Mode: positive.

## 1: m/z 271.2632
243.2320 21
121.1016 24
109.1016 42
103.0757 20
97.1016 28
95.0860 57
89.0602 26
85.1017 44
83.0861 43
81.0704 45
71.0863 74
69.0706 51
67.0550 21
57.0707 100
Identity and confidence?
Formula only (level 4): C17H34O2, [M+H]+. RT 2866 s.
Peak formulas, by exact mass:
  57.0707 = C4H9+
  67.0550 = C5H7+
  69.0706 = C5H9+
  71.0863 = C5H11+
  81.0704 = C6H9+
  83.0861 = C6H11+
  85.1017 = C6H13+
  95.0860 = C7H11+
  97.1016 = C7H13+
  103.0757 = C5H11O2+
  109.1016 = C8H13+
  121.1016 = C9H13+
  243.2320 = C15H31O2+ (C2H4 lost)

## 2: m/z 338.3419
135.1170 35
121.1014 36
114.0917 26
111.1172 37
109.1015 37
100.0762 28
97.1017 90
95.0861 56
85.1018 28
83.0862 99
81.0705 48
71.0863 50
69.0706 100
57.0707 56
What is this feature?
FA 22:1 amide, C22H43NO, [M+H]+ (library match). Belongs to fatty acid amide. RT 2945 s.
Peak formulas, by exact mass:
  57.0707 = C4H9+
  69.0706 = C5H9+
  71.0863 = C5H11+
  81.0705 = C6H9+
  83.0862 = C6H11+
  85.1018 = C6H13+
  95.0861 = C7H11+
  97.1017 = C7H13+
  100.0762 = C5H10NO+
  109.1015 = C8H13+
  111.1172 = C8H15+
  114.0917 = C6H12NO+
  121.1014 = C9H13+
  135.1170 = C10H15+

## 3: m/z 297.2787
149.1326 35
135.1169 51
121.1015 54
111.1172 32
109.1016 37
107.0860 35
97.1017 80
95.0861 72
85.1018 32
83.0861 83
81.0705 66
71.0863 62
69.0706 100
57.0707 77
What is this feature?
Ion C19H37O2+; neutral C19H36O2, RDBE 2; structure open. RT 2886 s.
Peak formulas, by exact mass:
  57.0707 = C4H9+
  69.0706 = C5H9+
  71.0863 = C5H11+
  81.0705 = C6H9+
  83.0861 = C6H11+
  85.1018 = C6H13+
  95.0861 = C7H11+
  97.1017 = C7H13+
  107.0860 = C8H11+
  109.1016 = C8H13+
  111.1172 = C8H15+
  121.1015 = C9H13+
  135.1169 = C10H15+
  149.1326 = C11H17+

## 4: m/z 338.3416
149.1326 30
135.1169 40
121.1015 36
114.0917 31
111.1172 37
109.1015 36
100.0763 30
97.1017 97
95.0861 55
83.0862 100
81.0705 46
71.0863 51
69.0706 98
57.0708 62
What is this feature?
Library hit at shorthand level: FA 22:1 amide | C22H43NO | [M+H]+. Double-bond position and branching are not determined. Compound class: fatty acid amide. RT 2870 s.
Peak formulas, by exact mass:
  57.0708 = C4H9+
  69.0706 = C5H9+
  71.0863 = C5H11+
  81.0705 = C6H9+
  83.0862 = C6H11+
  95.0861 = C7H11+
  97.1017 = C7H13+
  100.0763 = C5H10NO+
  109.1015 = C8H13+
  111.1172 = C8H15+
  114.0917 = C6H12NO+
  121.1015 = C9H13+
  135.1169 = C10H15+
  149.1326 = C11H17+

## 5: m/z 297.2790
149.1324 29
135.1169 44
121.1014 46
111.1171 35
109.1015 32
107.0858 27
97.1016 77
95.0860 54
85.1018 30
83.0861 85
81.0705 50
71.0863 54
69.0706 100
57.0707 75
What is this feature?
Best formula C19H36O2 as [M+H]+; not identified further. RT 2952 s.
Peak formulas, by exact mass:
  57.0707 = C4H9+
  69.0706 = C5H9+
  71.0863 = C5H11+
  81.0705 = C6H9+
  83.0861 = C6H11+
  85.1018 = C6H13+
  95.0860 = C7H11+
  97.1016 = C7H13+
  107.0858 = C8H11+
  109.1015 = C8H13+
  111.1171 = C8H15+
  121.1014 = C9H13+
  135.1169 = C10H15+
  149.1324 = C11H17+

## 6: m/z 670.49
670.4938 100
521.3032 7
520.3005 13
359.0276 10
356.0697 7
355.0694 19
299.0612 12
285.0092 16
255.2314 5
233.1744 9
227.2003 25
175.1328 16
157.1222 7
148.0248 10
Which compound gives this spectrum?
Not annotated. RT 2905 s.

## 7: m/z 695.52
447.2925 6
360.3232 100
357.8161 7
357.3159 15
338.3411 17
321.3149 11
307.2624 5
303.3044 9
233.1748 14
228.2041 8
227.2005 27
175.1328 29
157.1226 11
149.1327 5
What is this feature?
No annotation. RT 2910 s.

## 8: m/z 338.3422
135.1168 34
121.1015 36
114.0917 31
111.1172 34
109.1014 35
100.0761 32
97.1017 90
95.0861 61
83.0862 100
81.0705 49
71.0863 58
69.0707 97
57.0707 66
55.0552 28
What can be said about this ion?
FA 22:1 amide, C22H43NO, [M+H]+ (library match). Class: fatty acid amide. Possibly an in-source product of scan 7. RT 2913 s.
Peak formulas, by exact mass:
  55.0552 = C4H7+
  57.0707 = C4H9+
  69.0707 = C5H9+
  71.0863 = C5H11+
  81.0705 = C6H9+
  83.0862 = C6H11+
  95.0861 = C7H11+
  97.1017 = C7H13+
  100.0761 = C5H10NO+
  109.1014 = C8H13+
  111.1172 = C8H15+
  114.0917 = C6H12NO+
  121.1015 = C9H13+
  135.1168 = C10H15+

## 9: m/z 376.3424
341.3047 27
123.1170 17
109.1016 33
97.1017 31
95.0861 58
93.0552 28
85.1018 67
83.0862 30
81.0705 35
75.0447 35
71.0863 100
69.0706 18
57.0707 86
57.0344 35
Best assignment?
[M+NH4]+ of C21H42O4. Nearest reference: MG 18:0; the fit is partial. (monoacylglycerol). RT 2865 s.
Peak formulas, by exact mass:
  71.0863 = C5H11+
  75.0447 = C3H7O2+
  81.0705 = C6H9+
  83.0862 = C6H11+
  85.1018 = C6H13+
  95.0861 = C7H11+
  97.1017 = C7H13+
  109.1016 = C8H13+
  123.1170 = C9H15+

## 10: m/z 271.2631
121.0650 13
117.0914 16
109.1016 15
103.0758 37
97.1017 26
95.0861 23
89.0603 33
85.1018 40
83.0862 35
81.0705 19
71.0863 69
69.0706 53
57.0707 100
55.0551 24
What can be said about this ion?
C17H35O2+ fits the precursor and fragments; [M+H]+ of C17H34O2. Structure not assigned. RT 2948 s.
Peak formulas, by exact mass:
  55.0551 = C4H7+
  57.0707 = C4H9+
  69.0706 = C5H9+
  71.0863 = C5H11+
  81.0705 = C6H9+
  83.0862 = C6H11+
  85.1018 = C6H13+
  95.0861 = C7H11+
  97.1017 = C7H13+
  103.0758 = C5H11O2+
  109.1016 = C8H13+
  117.0914 = C6H13O2+

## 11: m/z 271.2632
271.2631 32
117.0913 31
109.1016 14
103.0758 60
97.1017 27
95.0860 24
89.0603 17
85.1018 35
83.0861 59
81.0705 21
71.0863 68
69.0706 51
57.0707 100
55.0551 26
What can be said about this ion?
Formula only (level 4): C17H34O2, [M+H]+. RT 2959 s.
Peak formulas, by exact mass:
  55.0551 = C4H7+
  57.0707 = C4H9+
  69.0706 = C5H9+
  71.0863 = C5H11+
  81.0705 = C6H9+
  83.0861 = C6H11+
  85.1018 = C6H13+
  95.0860 = C7H11+
  97.1017 = C7H13+
  103.0758 = C5H11O2+
  109.1016 = C8H13+
  117.0913 = C6H13O2+
  271.2631 = C17H35O2+ precursor

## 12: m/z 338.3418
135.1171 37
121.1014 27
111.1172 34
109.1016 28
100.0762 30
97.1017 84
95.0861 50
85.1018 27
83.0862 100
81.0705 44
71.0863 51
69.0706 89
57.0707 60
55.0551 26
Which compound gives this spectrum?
Lipid FA 22:1 amide (C22H43NO, [M+H]+), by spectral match. The chain is known only by its carbons and double bonds. (fatty acid amide). RT 2881 s.
Peak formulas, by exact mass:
  55.0551 = C4H7+
  57.0707 = C4H9+
  69.0706 = C5H9+
  71.0863 = C5H11+
  81.0705 = C6H9+
  83.0862 = C6H11+
  85.1018 = C6H13+
  95.0861 = C7H11+
  97.1017 = C7H13+
  100.0762 = C5H10NO+
  109.1016 = C8H13+
  111.1172 = C8H15+
  121.1014 = C9H13+
  135.1171 = C10H15+

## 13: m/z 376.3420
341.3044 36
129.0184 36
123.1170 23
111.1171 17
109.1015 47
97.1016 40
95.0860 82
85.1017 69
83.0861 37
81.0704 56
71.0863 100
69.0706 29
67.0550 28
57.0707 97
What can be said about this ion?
C21H42O4, [M+NH4]+: MG 18:0 or an isomer (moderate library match). (monoacylglycerol). RT 2926 s.
Peak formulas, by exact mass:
  71.0863 = C5H11+
  81.0704 = C6H9+
  83.0861 = C6H11+
  85.1017 = C6H13+
  95.0860 = C7H11+
  97.1016 = C7H13+
  109.1015 = C8H13+
  111.1171 = C8H15+
  123.1170 = C9H15+

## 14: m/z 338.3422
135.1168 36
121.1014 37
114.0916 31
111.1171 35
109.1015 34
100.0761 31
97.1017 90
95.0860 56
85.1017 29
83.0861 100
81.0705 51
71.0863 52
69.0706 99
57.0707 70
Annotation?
[M+H]+ of FA 22:1 amide, C22H43NO; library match, given at the level the spectrum supports. Class: fatty acid amide. RT 2934 s.
Peak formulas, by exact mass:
  57.0707 = C4H9+
  69.0706 = C5H9+
  71.0863 = C5H11+
  81.0705 = C6H9+
  83.0861 = C6H11+
  85.1017 = C6H13+
  95.0860 = C7H11+
  97.1017 = C7H13+
  100.0761 = C5H10NO+
  109.1015 = C8H13+
  111.1171 = C8H15+
  114.0916 = C6H12NO+
  121.1014 = C9H13+
  135.1168 = C10H15+

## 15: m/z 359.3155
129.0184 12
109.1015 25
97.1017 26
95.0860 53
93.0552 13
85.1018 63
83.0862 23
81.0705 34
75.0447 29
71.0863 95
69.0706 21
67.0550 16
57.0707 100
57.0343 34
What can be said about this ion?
MG 18:0, C21H42O4, [M+H]+ (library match). (monoacylglycerol). RT 2856 s.
Peak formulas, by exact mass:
  57.0343 = C3H5O+
  57.0707 = C4H9+
  67.0550 = C5H7+
  69.0706 = C5H9+
  71.0863 = C5H11+
  75.0447 = C3H7O2+
  81.0705 = C6H9+
  83.0862 = C6H11+
  85.1018 = C6H13+
  95.0860 = C7H11+
  97.1017 = C7H13+
  109.1015 = C8H13+

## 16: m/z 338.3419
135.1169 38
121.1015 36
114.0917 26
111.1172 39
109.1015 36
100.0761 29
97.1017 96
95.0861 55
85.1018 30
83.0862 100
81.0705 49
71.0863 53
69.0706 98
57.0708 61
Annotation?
C22H43NO, seen as [M+H]+: FA 22:1 amide. (fatty acid amide). RT 2957 s.
Peak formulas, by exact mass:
  57.0708 = C4H9+
  69.0706 = C5H9+
  71.0863 = C5H11+
  81.0705 = C6H9+
  83.0862 = C6H11+
  85.1018 = C6H13+
  95.0861 = C7H11+
  97.1017 = C7H13+
  100.0761 = C5H10NO+
  109.1015 = C8H13+
  111.1172 = C8H15+
  114.0917 = C6H12NO+
  121.1015 = C9H13+
  135.1169 = C10H15+

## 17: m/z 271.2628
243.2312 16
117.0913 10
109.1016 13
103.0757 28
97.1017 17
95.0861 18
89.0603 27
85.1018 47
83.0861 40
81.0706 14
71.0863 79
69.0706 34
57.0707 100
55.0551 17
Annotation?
Ion C17H35O2+; neutral C17H34O2, RDBE 1; structure open. RT 2877 s.
Peak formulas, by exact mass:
  55.0551 = C4H7+
  57.0707 = C4H9+
  69.0706 = C5H9+
  71.0863 = C5H11+
  81.0706 = C6H9+
  83.0861 = C6H11+
  85.1018 = C6H13+
  95.0861 = C7H11+
  97.1017 = C7H13+
  103.0757 = C5H11O2+
  109.1016 = C8H13+
  117.0913 = C6H13O2+

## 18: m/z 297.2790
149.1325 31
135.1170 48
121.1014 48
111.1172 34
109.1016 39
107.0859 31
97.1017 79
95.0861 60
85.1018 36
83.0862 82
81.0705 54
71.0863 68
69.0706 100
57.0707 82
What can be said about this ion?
Formula C19H36O2 ([M+H]+), rings plus double bonds: 2. No structure assigned. RT 2941 s.
Peak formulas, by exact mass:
  57.0707 = C4H9+
  69.0706 = C5H9+
  71.0863 = C5H11+
  81.0705 = C6H9+
  83.0862 = C6H11+
  85.1018 = C6H13+
  95.0861 = C7H11+
  97.1017 = C7H13+
  107.0859 = C8H11+
  109.1016 = C8H13+
  111.1172 = C8H15+
  121.1014 = C9H13+
  135.1170 = C10H15+
  149.1325 = C11H17+

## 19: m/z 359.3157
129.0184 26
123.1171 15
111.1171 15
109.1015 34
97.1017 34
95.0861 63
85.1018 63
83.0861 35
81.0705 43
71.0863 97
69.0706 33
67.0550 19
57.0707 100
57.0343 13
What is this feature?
C21H42O4, seen as [M+H]+: MG 18:0. Compound class: monoacylglycerol. RT 2937 s.
Peak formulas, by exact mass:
  57.0343 = C3H5O+
  57.0707 = C4H9+
  67.0550 = C5H7+
  69.0706 = C5H9+
  71.0863 = C5H11+
  81.0705 = C6H9+
  83.0861 = C6H11+
  85.1018 = C6H13+
  95.0861 = C7H11+
  97.1017 = C7H13+
  109.1015 = C8H13+
  111.1171 = C8H15+
  123.1171 = C9H15+

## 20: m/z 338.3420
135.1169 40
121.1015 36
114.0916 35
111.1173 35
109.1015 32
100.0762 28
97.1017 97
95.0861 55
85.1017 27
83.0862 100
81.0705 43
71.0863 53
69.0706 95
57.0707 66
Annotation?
[M+H]+ of FA 22:1 amide, C22H43NO; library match, given at the level the spectrum supports. Double-bond position and branching are not determined. Compound class: fatty acid amide. RT 2924 s.
Peak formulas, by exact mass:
  57.0707 = C4H9+
  69.0706 = C5H9+
  71.0863 = C5H11+
  81.0705 = C6H9+
  83.0862 = C6H11+
  85.1017 = C6H13+
  95.0861 = C7H11+
  97.1017 = C7H13+
  100.0762 = C5H10NO+
  109.1015 = C8H13+
  111.1173 = C8H15+
  114.0916 = C6H12NO+
  121.1015 = C9H13+
  135.1169 = C10H15+

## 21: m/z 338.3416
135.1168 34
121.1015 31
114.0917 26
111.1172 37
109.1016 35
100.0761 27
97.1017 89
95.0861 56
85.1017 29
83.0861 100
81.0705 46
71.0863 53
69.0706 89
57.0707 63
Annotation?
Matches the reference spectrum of FA 22:1 amide: C22H43NO, ion [M+H]+. Class: fatty acid amide. RT 2967 s.
Peak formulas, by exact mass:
  57.0707 = C4H9+
  69.0706 = C5H9+
  71.0863 = C5H11+
  81.0705 = C6H9+
  83.0861 = C6H11+
  85.1017 = C6H13+
  95.0861 = C7H11+
  97.1017 = C7H13+
  100.0761 = C5H10NO+
  109.1016 = C8H13+
  111.1172 = C8H15+
  114.0917 = C6H12NO+
  121.1015 = C9H13+
  135.1168 = C10H15+

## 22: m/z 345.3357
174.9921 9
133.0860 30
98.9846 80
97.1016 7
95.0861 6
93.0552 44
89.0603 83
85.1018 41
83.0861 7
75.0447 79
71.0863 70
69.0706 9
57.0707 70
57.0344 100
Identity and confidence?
Lipid MG O-18:0 (C21H44O3, [M+H]+), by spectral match. Compound class: ether monoacylglycerol. RT 2877 s.
Peak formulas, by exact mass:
  57.0344 = C3H5O+
  57.0707 = C4H9+
  69.0706 = C5H9+
  71.0863 = C5H11+
  75.0447 = C3H7O2+
  83.0861 = C6H11+
  85.1018 = C6H13+
  93.0552 = C3H9O3+
  95.0861 = C7H11+
  97.1016 = C7H13+

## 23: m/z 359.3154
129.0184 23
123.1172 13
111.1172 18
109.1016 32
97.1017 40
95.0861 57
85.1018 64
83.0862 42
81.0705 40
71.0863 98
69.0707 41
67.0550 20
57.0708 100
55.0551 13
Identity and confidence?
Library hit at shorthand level: MG 18:0 | C21H42O4 | [M+H]+. Compound class: monoacylglycerol. RT 2948 s.
Peak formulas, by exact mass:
  55.0551 = C4H7+
  57.0708 = C4H9+
  67.0550 = C5H7+
  69.0707 = C5H9+
  71.0863 = C5H11+
  81.0705 = C6H9+
  83.0862 = C6H11+
  85.1018 = C6H13+
  95.0861 = C7H11+
  97.1017 = C7H13+
  109.1016 = C8H13+
  111.1172 = C8H15+
  123.1172 = C9H15+

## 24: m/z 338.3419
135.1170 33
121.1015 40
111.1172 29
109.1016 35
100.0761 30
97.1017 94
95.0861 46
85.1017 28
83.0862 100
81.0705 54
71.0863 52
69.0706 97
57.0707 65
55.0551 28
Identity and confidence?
[M+H]+ of FA 22:1 amide, C22H43NO; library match, given at the level the spectrum supports. The chain is known only by its carbons and double bonds. (fatty acid amide). RT 2892 s.
Peak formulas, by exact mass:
  55.0551 = C4H7+
  57.0707 = C4H9+
  69.0706 = C5H9+
  71.0863 = C5H11+
  81.0705 = C6H9+
  83.0862 = C6H11+
  85.1017 = C6H13+
  95.0861 = C7H11+
  97.1017 = C7H13+
  100.0761 = C5H10NO+
  109.1016 = C8H13+
  111.1172 = C8H15+
  121.1015 = C9H13+
  135.1170 = C10H15+

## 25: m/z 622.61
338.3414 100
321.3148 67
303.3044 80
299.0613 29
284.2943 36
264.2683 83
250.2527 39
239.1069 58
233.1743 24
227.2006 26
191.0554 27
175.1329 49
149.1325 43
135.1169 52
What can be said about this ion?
Lipid: Cer 40:1;O2 (C40H79NO3, [M+H]+). Sum composition; the individual chains are not resolved. RT 2908 s.
Peak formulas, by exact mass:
  135.1169 = C10H15+
  149.1325 = C11H17+
  175.1329 = C9H19O3+
  227.2006 = C14H27O2+

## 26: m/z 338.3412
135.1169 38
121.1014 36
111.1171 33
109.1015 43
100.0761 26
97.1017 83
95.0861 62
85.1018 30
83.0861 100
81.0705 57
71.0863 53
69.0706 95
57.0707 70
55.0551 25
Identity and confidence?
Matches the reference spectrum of FA 22:1 amide: C22H43NO, ion [M+H]+. Double-bond position and branching are not determined. (fatty acid amide). RT 2859 s.
Peak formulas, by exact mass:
  55.0551 = C4H7+
  57.0707 = C4H9+
  69.0706 = C5H9+
  71.0863 = C5H11+
  81.0705 = C6H9+
  83.0861 = C6H11+
  85.1018 = C6H13+
  95.0861 = C7H11+
  97.1017 = C7H13+
  100.0761 = C5H10NO+
  109.1015 = C8H13+
  111.1171 = C8H15+
  121.1014 = C9H13+
  135.1169 = C10H15+

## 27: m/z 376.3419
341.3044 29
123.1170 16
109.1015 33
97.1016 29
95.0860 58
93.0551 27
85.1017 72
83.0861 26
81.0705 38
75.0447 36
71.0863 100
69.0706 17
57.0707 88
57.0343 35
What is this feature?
[M+NH4]+ of C21H42O4. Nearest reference: MG 18:0; the fit is partial. Branching and the place of the chain on the backbone are not determined. Compound class: monoacylglycerol. RT 2854 s.
Peak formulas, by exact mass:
  71.0863 = C5H11+
  75.0447 = C3H7O2+
  81.0705 = C6H9+
  83.0861 = C6H11+
  85.1017 = C6H13+
  95.0860 = C7H11+
  97.1016 = C7H13+
  109.1015 = C8H13+
  123.1170 = C9H15+

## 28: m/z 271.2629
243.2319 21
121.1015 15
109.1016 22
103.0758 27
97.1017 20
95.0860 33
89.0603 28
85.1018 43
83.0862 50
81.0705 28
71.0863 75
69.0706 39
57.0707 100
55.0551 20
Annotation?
Ion C17H35O2+; neutral C17H34O2, RDBE 1; structure open. RT 2898 s.
Peak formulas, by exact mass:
  55.0551 = C4H7+
  57.0707 = C4H9+
  69.0706 = C5H9+
  71.0863 = C5H11+
  81.0705 = C6H9+
  83.0862 = C6H11+
  85.1018 = C6H13+
  95.0860 = C7H11+
  97.1017 = C7H13+
  103.0758 = C5H11O2+
  109.1016 = C8H13+
  121.1015 = C9H13+
  243.2319 = C15H31O2+ (C2H4 lost)

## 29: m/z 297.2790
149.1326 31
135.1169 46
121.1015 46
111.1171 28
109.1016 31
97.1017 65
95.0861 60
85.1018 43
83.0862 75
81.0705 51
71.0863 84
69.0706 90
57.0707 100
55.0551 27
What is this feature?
Ion C19H37O2+; neutral C19H36O2, RDBE 2; structure open. RT 2963 s.
Peak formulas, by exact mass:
  55.0551 = C4H7+
  57.0707 = C4H9+
  69.0706 = C5H9+
  71.0863 = C5H11+
  81.0705 = C6H9+
  83.0862 = C6H11+
  85.1018 = C6H13+
  95.0861 = C7H11+
  97.1017 = C7H13+
  109.1016 = C8H13+
  111.1171 = C8H15+
  121.1015 = C9H13+
  135.1169 = C10H15+
  149.1326 = C11H17+

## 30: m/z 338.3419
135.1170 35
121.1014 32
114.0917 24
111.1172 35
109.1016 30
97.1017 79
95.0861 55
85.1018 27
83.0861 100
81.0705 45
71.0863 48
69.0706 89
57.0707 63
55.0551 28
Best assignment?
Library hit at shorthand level: FA 22:1 amide | C22H43NO | [M+H]+. Belongs to fatty acid amide. RT 2902 s.
Peak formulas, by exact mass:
  55.0551 = C4H7+
  57.0707 = C4H9+
  69.0706 = C5H9+
  71.0863 = C5H11+
  81.0705 = C6H9+
  83.0861 = C6H11+
  85.1018 = C6H13+
  95.0861 = C7H11+
  97.1017 = C7H13+
  109.1016 = C8H13+
  111.1172 = C8H15+
  114.0917 = C6H12NO+
  121.1014 = C9H13+
  135.1170 = C10H15+

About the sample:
Organism or sample type: Theonella swinhoei
Mass spectrometer: Q Exactive
Study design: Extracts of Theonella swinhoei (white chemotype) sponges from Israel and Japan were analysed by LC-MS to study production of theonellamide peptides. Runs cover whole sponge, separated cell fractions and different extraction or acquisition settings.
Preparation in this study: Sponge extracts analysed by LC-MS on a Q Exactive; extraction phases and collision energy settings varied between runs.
Data set: Theonella swinhoei (white chemotype)
MassIVE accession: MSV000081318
